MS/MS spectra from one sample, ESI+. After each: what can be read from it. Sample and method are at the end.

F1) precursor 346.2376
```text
* MZ 187.1479 INT 359 C14H19+
* MZ 242.1902 INT 307 C17H24N+
* MZ 243.1989 INT 468 C17H25N+•
* MZ 244.1693 INT 388 C16H22NO+
* MZ 282.2219 INT 1307 C20H28N+ (loss of CH2O2 + H2O)
* MZ 300.2322 INT 2195 C20H30NO+ (loss of CH2O2)
* MZ 314.2116 INT 584 C20H28NO2+ (loss of CH4O)
* MZ 328.2276 INT 1156 C21H30NO2+ (loss of H2O)
* MZ 329.2355 INT 1205 C21H31NO2+•
* MZ 346.2380 INT 10000 C21H32NO3+ (precursor)
```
Likely formula C21H31NO3 ([M+H]+, ion C21H32NO3+). tR 18.3 min.

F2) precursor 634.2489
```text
* MZ 117.0545 INT 9062 C5H9O3+
* MZ 149.0234 INT 10000 C8H5O3+
* MZ 163.0390 INT 4590 C9H7O3+
* MZ 217.0859 INT 4812 C13H13O3+
* MZ 249.0758 INT 2537 C13H13O5+
* MZ 283.0810 INT 2047 C13H15O7+
* MZ 335.1492 INT 2937 C18H23O6+
* MZ 383.1126 INT 3225 C21H19O7+
* MZ 401.1234 INT 2125 C21H21O8+
* MZ 415.1389 INT 5854 C22H23O8+
```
Likely formula C31H36O13 ([M+NH4]+, ion C31H40NO13+). tR 18.4 min.

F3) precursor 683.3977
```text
* MZ 185.0407 INT 122
* MZ 186.2218 INT 401
* MZ 257.0988 INT 127 C10H18NaO6+
* MZ 259.1689 INT 123 C17H23O2+
* MZ 271.1494 INT 132
* MZ 345.1494 INT 183
* MZ 433.1989 INT 115
* MZ 625.3930 INT 1361
* MZ 626.3943 INT 493
* MZ 683.3979 INT 10000 C34H60NaO12+ (precursor)
```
Likely formula C34H60O12 ([M+Na]+, ion C34H60NaO12+). This ion alone may not settle the call. tR 18.8 min.

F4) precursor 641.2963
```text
* MZ 495.2395 INT 3569 C30H31N4O3+
* MZ 496.2456 INT 2603
* MZ 524.2806 INT 2380 C34H38NO4+
* MZ 537.2474 INT 3735 C32H33N4O4+
* MZ 552.2726 INT 2827
* MZ 568.2680 INT 10000 C35H38NO6+ (loss of CH3N3O)
* MZ 569.2719 INT 3215
* MZ 597.3071 INT 5801 C35H41N4O5+ (loss of CO2)
* MZ 598.3103 INT 2490
* MZ 641.2956 INT 3059 C36H41N4O7+ (precursor)
```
Likely formula C36H40N4O7 ([M+H]+, ion C36H41N4O7+). Likely class: Tetrapyrroles and derivatives. tR 19.0 min.
Ranked candidates for C36H40N4O7 [M+H]+: CCC1c2cc3[nH]c4c(c3C)C(=O)C(O)(C(=O)OC)c4c3nc(cc4[nH]c(cc(n2)C1C)c(C(C)=O)c4C)C(C)C3CCC(=O)OC 4% | CCC1=C(C)C2=CC3=NC(=C(C)C3=CO)C=C3NC(=C(CC(=O)OC)C4=NC(=CC1=N2)C(C)=C4C(=O)OC)C(CCC(=O)OC)C3C 3% | CCC1=C(C)C2=NC1=CC1=NC(=C(CC(=O)OC)C3=NC(=CC4=NC(=C2)C(C(C)O)=C4C)C(C)C3CCC(=O)OC)C(C(=O)O)=C1C (in silico) 3% | not listed 90%

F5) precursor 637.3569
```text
* MZ 170.0926 INT 1615 C7H12N3O2+
* MZ 206.1152 INT 5571 C10H17NNaO2+
* MZ 241.1314 INT 1711 C13H18N2NaO+
* MZ 279.1680 INT 1960 C13H24N2NaO3+
* MZ 353.1833 INT 3274 C19H26N2NaO3+
* MZ 426.2365 INT 6899 C22H33N3NaO4+
* MZ 436.2580 INT 3804
* MZ 464.2519 INT 3889 C25H35N3NaO4+
* MZ 492.2467 INT 7134 C26H35N3NaO5+
* MZ 637.3577 INT 10000 C33H50N4NaO7+ (precursor)
```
Likely formula C33H50N4O7 ([M+Na]+, ion C33H50N4NaO7+). tR 19.0 min.

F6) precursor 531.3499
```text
* MZ 305.1575 INT 991 C12H26NaO7+
* MZ 363.1631 INT 10000 C14H28NaO9+
* MZ 364.1666 INT 1327
* MZ 473.3453 INT 1420
* MZ 474.3484 INT 376
* MZ 531.3513 INT 9097 C26H52NaO9+ (precursor)
```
Likely formula C26H52O9 ([M+Na]+, ion C26H52NaO9+). tR 19.2 min.

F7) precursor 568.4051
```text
* MZ 57.0334 INT 10000 C3H5O+
* MZ 59.0490 INT 2189 C3H7O+
* MZ 73.0646 INT 1378 C4H9O+
* MZ 81.0697 INT 2007 C6H9+
* MZ 87.0442 INT 1168 C4H7O2+
* MZ 97.0645 INT 1571 C6H9O+
* MZ 99.0803 INT 3135 C6H11O+
* MZ 115.0752 INT 5547 C6H11O2+
* MZ 145.0859 INT 3440 C7H13O3+
* MZ 157.1226 INT 6655 C9H17O2+
```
Likely formula C28H54O10 ([M+NH4]+, ion C28H58NO10+). tR 19.3 min.

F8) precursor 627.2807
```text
* MZ 423.2167 INT 2263
* MZ 467.2053 INT 7080 C27H31O7+
* MZ 505.2181 INT 1776
* MZ 510.2615 INT 2881
* MZ 540.2376 INT 3079 C33H34NO6+ (loss of C2H5N3O)
* MZ 554.2511 INT 9814 C32H34N4O5+•
* MZ 567.2623 INT 3042
* MZ 581.2749 INT 4343 C34H37N4O5+ (loss of CH2O2)
* MZ 583.2910 INT 10000 C34H39N4O5+ (loss of CO2)
* MZ 627.2803 INT 2185 C35H39N4O7+ (precursor)
```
Likely formula C35H38N4O7 ([M+H]+, ion C35H39N4O7+). Likely class: Tetrapyrroles and derivatives. tR 19.9 min.

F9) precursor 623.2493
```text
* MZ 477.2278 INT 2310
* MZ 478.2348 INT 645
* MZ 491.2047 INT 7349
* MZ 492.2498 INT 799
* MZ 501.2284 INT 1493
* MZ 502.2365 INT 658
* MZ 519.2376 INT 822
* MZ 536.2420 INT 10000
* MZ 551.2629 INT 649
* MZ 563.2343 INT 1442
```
Unassigned. tR 20.7 min.

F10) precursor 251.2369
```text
* MZ 83.0852 INT 343 C6H11+
* MZ 125.0958 INT 1715 C8H13O+
* MZ 153.0698 INT 506
* MZ 181.1582 INT 518 C12H21O+ (loss of C5H10)
* MZ 193.0486 INT 359
* MZ 195.1010 INT 521
* MZ 195.1166 INT 465
* MZ 209.1320 INT 498
* MZ 233.0358 INT 399
* MZ 251.2368 INT 10000 C17H31O+ (precursor)
```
Ion formula C17H31O+; adduct and structure open. tR 20.9 min.

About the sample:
Source given for the study: environmental samples
MS platform: Q Exactive
Study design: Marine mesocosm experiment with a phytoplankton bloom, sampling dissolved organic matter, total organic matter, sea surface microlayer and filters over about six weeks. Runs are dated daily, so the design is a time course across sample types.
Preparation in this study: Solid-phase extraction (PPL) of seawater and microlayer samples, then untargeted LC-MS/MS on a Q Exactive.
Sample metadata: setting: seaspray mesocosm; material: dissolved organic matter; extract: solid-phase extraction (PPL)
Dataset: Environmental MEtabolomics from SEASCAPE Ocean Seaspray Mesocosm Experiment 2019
